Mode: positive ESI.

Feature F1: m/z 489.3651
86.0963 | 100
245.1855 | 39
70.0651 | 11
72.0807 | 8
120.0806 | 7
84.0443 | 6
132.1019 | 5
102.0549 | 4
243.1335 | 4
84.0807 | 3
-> Composition C24H49N4O6+; not identified further. Likely class: Carboxylic acids and derivatives. It comes off at 230 s.
Annotated peaks: 70.0651: C4H8N+; 72.0807: C4H10N+; 84.0443: C4H6NO+; 86.0963: C5H12N+; 102.0549: C4H8NO2+; 120.0806: C8H10N+; 132.1019: C6H14NO2+; 245.1855: C12H25N2O3+
Possible structures for C12H24N2O3 [2M+H]+ (probability): H-Leu-Ile-OH, CCC(C)C(NC(=O)C(N)CC(C)C)C(=O)O 0.27; Leucylleucine, CC(C)CC(N)C(=O)NC(CC(C)C)C(=O)O 0.13; Isoleucylisoleucine, CCC(C)C(N)C(=O)NC(C(=O)O)C(C)CC 0.11; H-Ile-Leu-OH, CCC(C)C(N)C(=O)NC(CC(C)C)C(=O)O 0.09; none of these 0.40

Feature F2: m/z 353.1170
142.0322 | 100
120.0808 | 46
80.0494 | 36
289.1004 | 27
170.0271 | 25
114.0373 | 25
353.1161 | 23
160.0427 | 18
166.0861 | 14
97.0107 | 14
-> Composition C16H21N2O5S+; not identified further. Likely class: Carboxylic acids and derivatives. It comes off at 264 s.
Annotated peaks: 80.0494: C5H6N+; 97.0107: C5H5S+; 114.0373: C5H8NS+; 120.0808: C8H10N+; 142.0322: C6H8NOS+; 160.0427: C6H10NO2S+; 166.0861: C9H12NO2+; 170.0271: C7H8NO2S+; 289.1004: C15H17N2O2S+; 353.1161: C16H21N2O5S+ precursor
Possible structures for C16H22N2O6S [M+H-H2O]+ (probability): O=C(O)CCC(O)NC(CS)C(=O)NC(Cc1ccccc1)C(=O)O (in silico) 0.13; none of these 0.87

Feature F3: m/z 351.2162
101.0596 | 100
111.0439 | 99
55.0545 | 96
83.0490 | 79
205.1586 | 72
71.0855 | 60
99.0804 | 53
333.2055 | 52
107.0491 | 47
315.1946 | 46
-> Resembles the [M+H-H2O]+ spectrum of 6,15-diketo-13,14-dihydroprostaglandinf1alpha (CCCCCC(=O)CCC1C(O)CC(O)C1CC(=O)CCCCC(=O)O, m/z 353.2323); the precursor differs by -H2. That gives C20H31O5+. The scaffold is a hypothesis. It comes off at 317 s.
Annotated peaks: 55.0545: C4H7+; 71.0855: C5H11+; 83.0490: C5H7O+; 99.0804: C6H11O+; 101.0596: C5H9O2+; 111.0439: C6H7O2+; 205.1586: C14H21O+; 315.1946: C20H27O3+; 333.2055: C20H29O4+

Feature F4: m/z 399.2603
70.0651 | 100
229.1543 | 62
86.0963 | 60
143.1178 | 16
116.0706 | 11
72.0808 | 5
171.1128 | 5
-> Ion C19H35N4O5+, likely [M+H]+ of C19H34N4O5; structure open. Likely class: Polypeptides. It comes off at 255 s.
Annotated peaks: 70.0651: C4H8N+; 72.0808: C4H10N+; 86.0963: C5H12N+; 116.0706: C5H10NO2+; 143.1178: C7H15N2O+; 171.1128: C8H15N2O2+; 229.1543: C11H21N2O3+
Possible structures for C19H34N4O5 [M+H]+ (probability): CCC(C)C(NC(=O)CN)C(=O)NC(C(=O)N1CCCC1C(=O)O)C(C)CC (in silico) 0.07; CCC(C)C(NC(=O)CN)C(=O)NC(CC(C)C)C(=O)N1CCCC1C(=O)O (in silico) 0.06; none of these 0.87

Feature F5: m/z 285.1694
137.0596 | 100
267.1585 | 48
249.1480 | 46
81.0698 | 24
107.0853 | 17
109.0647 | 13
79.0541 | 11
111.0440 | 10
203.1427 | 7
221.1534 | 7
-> Composition C15H25O5+; not identified further. It comes off at 325 s.
Annotated peaks: 79.0541: C6H7+; 81.0698: C6H9+; 107.0853: C8H11+; 109.0647: C7H9O+; 111.0440: C6H7O2+; 137.0596: C8H9O2+; 203.1427: C14H19O+; 221.1534: C14H21O2+; 249.1480: C15H21O3+; 267.1585: C15H23O4+

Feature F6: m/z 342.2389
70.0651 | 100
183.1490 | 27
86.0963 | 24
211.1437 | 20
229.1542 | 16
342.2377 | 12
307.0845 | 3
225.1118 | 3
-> Level 2: diprotin A | C17H31N3O4 | [M+H]+ | CCC(C)C(N)C(=O)N1CCCC1C(=O)NC(C(=O)O)C(C)CC No standard was run, so an isomer is possible. Class: Organic acids and derivatives > Carboxylic acids and derivatives. It comes off at 247 s.
Annotated peaks: 70.0651: C4H8N+; 86.0963: C5H12N+; 183.1490: C10H19N2O+; 211.1437: C11H19N2O2+; 229.1542: C11H21N2O3+; 342.2377: C17H32N3O4+ precursor

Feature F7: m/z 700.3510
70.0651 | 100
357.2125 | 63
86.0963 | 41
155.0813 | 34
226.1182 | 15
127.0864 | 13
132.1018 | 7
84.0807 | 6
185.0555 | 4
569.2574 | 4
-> Ion C30H50N7O12+, likely [M+H]+ of C30H49N7O12; structure open. Likely class: Carboxylic acids and derivatives. It comes off at 251 s.
Annotated peaks: 70.0651: C4H8N+; 84.0807: C5H10N+; 86.0963: C5H12N+; 127.0864: C6H11N2O+; 132.1018: C6H14NO2+; 155.0813: C7H11N2O2+; 185.0555: C7H9N2O4+; 226.1182: C10H16N3O3+

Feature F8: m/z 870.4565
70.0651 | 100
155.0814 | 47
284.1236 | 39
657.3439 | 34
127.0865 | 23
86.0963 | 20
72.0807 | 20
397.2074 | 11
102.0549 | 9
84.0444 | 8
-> Ion C38H64N9O14+, likely [M+H]+ of C38H63N9O14; structure open. It comes off at 250 s.
Annotated peaks: 70.0651: C4H8N+; 72.0807: C4H10N+; 84.0444: C4H6NO+; 86.0963: C5H12N+; 102.0549: C4H8NO2+; 127.0865: C6H11N2O+; 155.0814: C7H11N2O2+; 284.1236: C12H18N3O5+; 657.3439: C29H49N6O11+

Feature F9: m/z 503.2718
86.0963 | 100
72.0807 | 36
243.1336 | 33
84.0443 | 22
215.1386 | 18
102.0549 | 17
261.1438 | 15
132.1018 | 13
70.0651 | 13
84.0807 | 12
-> Ion C22H39N4O9+, likely [M+H]+ of C22H38N4O9; structure open. Likely class: Polypeptides. It comes off at 231 s.
Annotated peaks: 70.0651: C4H8N+; 72.0807: C4H10N+; 84.0443: C4H6NO+; 84.0807: C5H10N+; 86.0963: C5H12N+; 102.0549: C4H8NO2+; 132.1018: C6H14NO2+; 215.1386: C10H19N2O3+; 243.1336: C11H19N2O4+; 261.1438: C11H21N2O5+

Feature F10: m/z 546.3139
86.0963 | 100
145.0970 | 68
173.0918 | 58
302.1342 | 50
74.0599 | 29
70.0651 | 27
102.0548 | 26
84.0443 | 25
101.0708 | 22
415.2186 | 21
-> Ion C24H44N5O9+, likely [M+H]+ of C24H43N5O9; structure open. Likely class: Carboxylic acids and derivatives. It comes off at 246 s.
Annotated peaks: 70.0651: C4H8N+; 74.0599: C3H8NO+; 84.0443: C4H6NO+; 86.0963: C5H12N+; 101.0708: C4H9N2O+; 102.0548: C4H8NO2+; 145.0970: C6H13N2O2+; 173.0918: C7H13N2O3+; 302.1342: C12H20N3O6+; 415.2186: C18H31N4O7+

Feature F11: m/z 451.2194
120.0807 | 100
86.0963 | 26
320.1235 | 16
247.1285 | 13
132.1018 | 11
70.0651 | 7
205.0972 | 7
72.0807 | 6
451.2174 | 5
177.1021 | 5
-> Ion C21H31N4O7+, likely [M+H]+ of C21H30N4O7; structure open. Likely class: Polypeptides. It comes off at 240 s.
Annotated peaks: 70.0651: C4H8N+; 72.0807: C4H10N+; 86.0963: C5H12N+; 120.0807: C8H10N+; 132.1018: C6H14NO2+; 177.1021: C10H13N2O+; 205.0972: C11H13N2O2+; 247.1285: C10H19N2O5+; 320.1235: C15H18N3O5+; 451.2174: C21H31N4O7+ precursor
Possible structures for C21H30N4O7 [M+H]+ (probability): CCC(C)C(NC(=O)C(CC(=O)O)NC(=O)CNC(=O)C(N)Cc1ccccc1)C(=O)O (in silico) 0.12; CC(C)CC(NC(=O)C(CC(=O)O)NC(=O)CNC(=O)C(N)Cc1ccccc1)C(=O)O (in silico) 0.03; none of these 0.85

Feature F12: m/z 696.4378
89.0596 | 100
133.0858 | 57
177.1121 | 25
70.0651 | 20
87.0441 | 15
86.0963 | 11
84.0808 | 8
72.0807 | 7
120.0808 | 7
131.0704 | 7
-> Composition C30H66NO16+; not identified further. Likely class: Organooxygen compounds. It comes off at 270 s.
Annotated peaks: 87.0441: C4H7O2+; 89.0596: C4H9O2+; 131.0704: C6H11O3+; 133.0858: C6H13O3+; 177.1121: C8H17O4+

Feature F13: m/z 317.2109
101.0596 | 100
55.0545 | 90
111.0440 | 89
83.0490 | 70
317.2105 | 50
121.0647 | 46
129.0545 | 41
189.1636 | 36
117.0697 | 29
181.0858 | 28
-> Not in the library, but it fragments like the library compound (CCC=CCC(O)C=CC1C(O)CC2OC(=CCCCC(=O)O)CC21) offset by -34.0055 = -H2O2. That gives C20H28O3 ([M+H]+). The link is tentative. It comes off at 305 s.
Annotated peaks: 55.0545: C4H7+; 83.0490: C5H7O+; 101.0596: C5H9O2+; 111.0440: C6H7O2+; 117.0697: C9H9+; 121.0647: C8H9O+; 129.0545: C6H9O3+; 181.0858: C10H13O3+; 317.2105: C20H29O3+ precursor

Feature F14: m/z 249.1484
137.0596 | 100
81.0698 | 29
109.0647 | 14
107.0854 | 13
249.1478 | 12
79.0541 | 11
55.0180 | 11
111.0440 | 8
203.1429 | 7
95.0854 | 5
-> Composition C15H21O3+; not identified further. It comes off at 325 s.
Annotated peaks: 55.0180: C3H3O+; 79.0541: C6H7+; 81.0698: C6H9+; 95.0854: C7H11+; 107.0854: C8H11+; 109.0647: C7H9O+; 111.0440: C6H7O2+; 137.0596: C8H9O2+; 203.1429: C14H19O+; 249.1478: C15H21O3+ precursor

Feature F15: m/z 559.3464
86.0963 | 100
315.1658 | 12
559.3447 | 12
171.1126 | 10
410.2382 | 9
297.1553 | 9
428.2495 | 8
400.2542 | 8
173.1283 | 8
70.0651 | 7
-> Ion C25H47N6O8+, likely [M+H]+ of C25H46N6O8; structure open. Likely class: Carboxylic acids and derivatives. It comes off at 256 s.
Annotated peaks: 70.0651: C4H8N+; 86.0963: C5H12N+; 171.1126: C8H15N2O2+; 173.1283: C8H17N2O2+; 297.1553: C13H21N4O4+; 315.1658: C13H23N4O5+; 400.2542: C18H34N5O5+; 410.2382: C19H32N5O5+; 428.2495: C19H34N5O6+; 559.3447: C25H47N6O8+ precursor

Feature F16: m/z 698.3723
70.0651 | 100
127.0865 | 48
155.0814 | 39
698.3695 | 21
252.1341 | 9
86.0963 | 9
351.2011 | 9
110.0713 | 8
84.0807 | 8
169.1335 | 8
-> Ion C31H52N7O11+, likely [M+H]+ of C31H51N7O11; structure open. Likely class: Polypeptides. It comes off at 239 s.
Annotated peaks: 70.0651: C4H8N+; 84.0807: C5H10N+; 86.0963: C5H12N+; 110.0713: C5H8N3+; 127.0865: C6H11N2O+; 155.0814: C7H11N2O2+; 169.1335: C9H17N2O+; 252.1341: C12H18N3O3+; 698.3695: C31H52N7O11+ precursor
Possible structures for C31H51N7O11 [M+H]+ (probability): CCC(C)C(NC(=O)C(CCC(=O)O)NC(=O)C(CO)NC(=O)C(NC(=O)C1CCCN1C(=O)C1CCCN1C(=O)CN)C(C)C)C(=O)O (in silico) 0.07; CC(C)CC(NC(=O)C(CCC(=O)O)NC(=O)C(CO)NC(=O)C(NC(=O)C1CCCN1C(=O)C1CCCN1C(=O)CN)C(C)C)C(=O)O (in silico) 0.06; none of these 0.87

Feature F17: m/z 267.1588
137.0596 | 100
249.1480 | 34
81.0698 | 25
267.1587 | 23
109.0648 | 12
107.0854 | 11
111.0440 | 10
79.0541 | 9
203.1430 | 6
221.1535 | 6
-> Composition C15H23O4+; not identified further. It comes off at 325 s.
Annotated peaks: 79.0541: C6H7+; 81.0698: C6H9+; 107.0854: C8H11+; 109.0648: C7H9O+; 111.0440: C6H7O2+; 137.0596: C8H9O2+; 203.1430: C14H19O+; 221.1535: C14H21O2+; 249.1480: C15H21O3+; 267.1587: C15H23O4+ precursor

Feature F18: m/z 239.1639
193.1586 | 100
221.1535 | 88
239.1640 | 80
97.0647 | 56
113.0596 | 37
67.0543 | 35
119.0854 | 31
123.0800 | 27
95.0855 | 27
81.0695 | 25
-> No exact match. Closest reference: 5-(6-Methyl-6-hydroxyheptyl)furan-2(5H)-one, CC(C)(O)CCCCCC1C=CC(=O)O1 ([M+H-H2O]+ 195.1380), shifted by +44.0262 (+C2H4O). That gives C14H23O3+. The link is tentative. It comes off at 305 s.
Annotated peaks: 67.0543: C5H7+; 81.0695: C6H9+; 95.0855: C7H11+; 97.0647: C6H9O+; 113.0596: C6H9O2+; 119.0854: C9H11+; 123.0800: C8H11O+; 193.1586: C13H21O+; 221.1535: C14H21O2+; 239.1640: C14H23O3+ precursor

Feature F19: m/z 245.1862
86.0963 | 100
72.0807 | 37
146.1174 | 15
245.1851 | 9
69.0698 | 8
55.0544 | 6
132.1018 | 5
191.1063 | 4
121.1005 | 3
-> Tentative: H-Leu-Ile-OH (C12H24N2O3, [M+H]+), CCC(C)C(NC(=O)C(N)CC(C)C)C(=O)O, or a close isomer. Class: Organic acids and derivatives / Carboxylic acids and derivatives. It comes off at 260 s.
Annotated peaks: 55.0544: C4H7+; 69.0698: C5H9+; 72.0807: C4H10N+; 86.0963: C5H12N+; 132.1018: C6H14NO2+; 146.1174: C7H16NO2+; 245.1851: C12H25N2O3+ precursor

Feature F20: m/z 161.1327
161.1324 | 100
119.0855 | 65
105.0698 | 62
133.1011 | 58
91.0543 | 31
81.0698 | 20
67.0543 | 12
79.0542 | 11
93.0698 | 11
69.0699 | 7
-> Composition C12H17+; not identified further. Possibly formed in the source. It comes off at 275 s.
Annotated peaks: 67.0543: C5H7+; 69.0699: C5H9+; 79.0542: C6H7+; 81.0698: C6H9+; 91.0543: C7H7+; 93.0698: C7H9+; 105.0698: C8H9+; 119.0855: C9H11+; 133.1011: C10H13+; 161.1324: C12H17+ precursor

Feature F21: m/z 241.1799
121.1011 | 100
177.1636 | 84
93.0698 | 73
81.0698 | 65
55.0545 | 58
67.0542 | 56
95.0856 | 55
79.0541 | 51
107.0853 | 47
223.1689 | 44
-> Composition C14H25O3+; not identified further. It comes off at 294 s.
Annotated peaks: 55.0545: C4H7+; 67.0542: C5H7+; 79.0541: C6H7+; 81.0698: C6H9+; 93.0698: C7H9+; 95.0856: C7H11+; 107.0853: C8H11+; 121.1011: C9H13+; 177.1636: C13H21+; 223.1689: C14H23O2+

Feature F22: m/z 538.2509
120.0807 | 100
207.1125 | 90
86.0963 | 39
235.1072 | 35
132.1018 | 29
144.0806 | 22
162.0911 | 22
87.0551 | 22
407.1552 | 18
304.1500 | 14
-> Ion C24H36N5O9+, likely [M+H]+ of C24H35N5O9; structure open. Likely class: Polypeptides. It comes off at 247 s.
Annotated peaks: 86.0963: C5H12N+; 87.0551: C3H7N2O+; 120.0807: C8H10N+; 132.1018: C6H14NO2+; 144.0806: C10H10N+; 162.0911: C10H12NO+; 207.1125: C11H15N2O2+; 235.1072: C12H15N2O3+; 304.1500: C12H22N3O6+; 407.1552: C18H23N4O7+
Possible structures for C24H35N5O9 [M+H]+ (probability): CC(C)CC(NC(=O)C(CC(=O)O)NC(=O)CNC(=O)C(Cc1ccccc1)NC(=O)C(N)CO)C(=O)O (in silico) 0.10; CCC(C)C(NC(=O)C(CC(=O)O)NC(=O)CNC(=O)C(Cc1ccccc1)NC(=O)C(N)CO)C(=O)O (in silico) 0.03; none of these 0.87

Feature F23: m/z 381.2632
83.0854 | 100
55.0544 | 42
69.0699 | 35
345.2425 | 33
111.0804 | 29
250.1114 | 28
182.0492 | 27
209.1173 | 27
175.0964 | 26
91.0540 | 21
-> Ion formula probably C22H37O5+. It comes off at 329 s.
Annotated peaks: 55.0544: C4H7+; 69.0699: C5H9+; 83.0854: C6H11+; 91.0540: C7H7+; 111.0804: C7H11O+; 175.0964: C8H15O4+; 209.1173: C12H17O3+; 345.2425: C22H33O3+

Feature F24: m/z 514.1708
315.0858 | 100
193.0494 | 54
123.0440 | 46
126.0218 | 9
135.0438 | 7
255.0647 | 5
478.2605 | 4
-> No confident match or formula. It comes off at 301 s.

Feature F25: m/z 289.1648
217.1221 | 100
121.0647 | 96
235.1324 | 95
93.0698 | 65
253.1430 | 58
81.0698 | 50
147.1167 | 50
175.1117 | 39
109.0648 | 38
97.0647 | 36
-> Ion C14H25O6+, likely [M+H]+ of C14H24O6; structure open. It comes off at 267 s.
Annotated peaks: 81.0698: C6H9+; 93.0698: C7H9+; 97.0647: C6H9O+; 109.0648: C7H9O+; 121.0647: C8H9O+; 147.1167: C11H15+; 175.1117: C12H15O+; 217.1221: C14H17O2+; 235.1324: C14H19O3+; 253.1430: C14H21O4+
Possible structures for C14H24O6 [M+H]+ (probability): 3,10-dihydroxy-4,9-dimethyldodec-6-enedioic acid, CC(CC=CCC(C)C(O)CC(=O)O)C(O)CC(=O)O 0.30; none of these 0.70

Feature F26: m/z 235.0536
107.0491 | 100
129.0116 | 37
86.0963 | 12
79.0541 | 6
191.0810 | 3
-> Ion formula probably C11H11N2O2S+. It comes off at 273 s.
Annotated peaks: 79.0541: C6H7+; 107.0491: C7H7O+; 129.0116: C4H5N2OS+

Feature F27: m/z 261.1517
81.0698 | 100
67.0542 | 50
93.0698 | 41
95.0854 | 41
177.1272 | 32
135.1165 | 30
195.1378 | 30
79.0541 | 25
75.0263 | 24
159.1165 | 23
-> Precursor ion composition C13H25O3S+; no structure assigned. It comes off at 296 s.
Annotated peaks: 67.0542: C5H7+; 75.0263: C3H7S+; 79.0541: C6H7+; 81.0698: C6H9+; 93.0698: C7H9+; 95.0854: C7H11+; 135.1165: C10H15+; 159.1165: C12H15+; 177.1272: C12H17O+; 195.1378: C12H19O2+

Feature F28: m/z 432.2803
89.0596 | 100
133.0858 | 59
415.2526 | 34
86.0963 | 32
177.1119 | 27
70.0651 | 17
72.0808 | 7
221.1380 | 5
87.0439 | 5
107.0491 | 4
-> Composition C18H42NO10+; not identified further. Likely class: Organooxygen compounds. It comes off at 245 s.
Annotated peaks: 87.0439: C4H7O2+; 89.0596: C4H9O2+; 107.0491: C7H7O+; 133.0858: C6H13O3+; 177.1119: C8H17O4+; 221.1380: C10H21O5+; 415.2526: C18H39O10+

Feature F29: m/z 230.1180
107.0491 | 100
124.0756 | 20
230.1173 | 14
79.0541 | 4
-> Composition C14H16NO2+; not identified further. It comes off at 240 s.
Annotated peaks: 107.0491: C7H7O+; 124.0756: C7H10NO+; 230.1173: C14H16NO2+ precursor

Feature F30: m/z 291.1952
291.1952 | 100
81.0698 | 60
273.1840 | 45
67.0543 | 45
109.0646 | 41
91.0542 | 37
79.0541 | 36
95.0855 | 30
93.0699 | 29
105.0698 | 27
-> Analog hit: FA 18:3;O2 | [M+H-H2O]+ | delta -2.0157 | -H2. That gives C18H27O3+. The formula is firmer than the structure. It comes off at 285 s.
Annotated peaks: 67.0543: C5H7+; 79.0541: C6H7+; 81.0698: C6H9+; 91.0542: C7H7+; 93.0699: C7H9+; 95.0855: C7H11+; 105.0698: C8H9+; 109.0646: C7H9O+; 273.1840: C18H25O2+; 291.1952: C18H27O3+ precursor

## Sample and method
Source: Mus musculus
MS platform: Q Exactive
Data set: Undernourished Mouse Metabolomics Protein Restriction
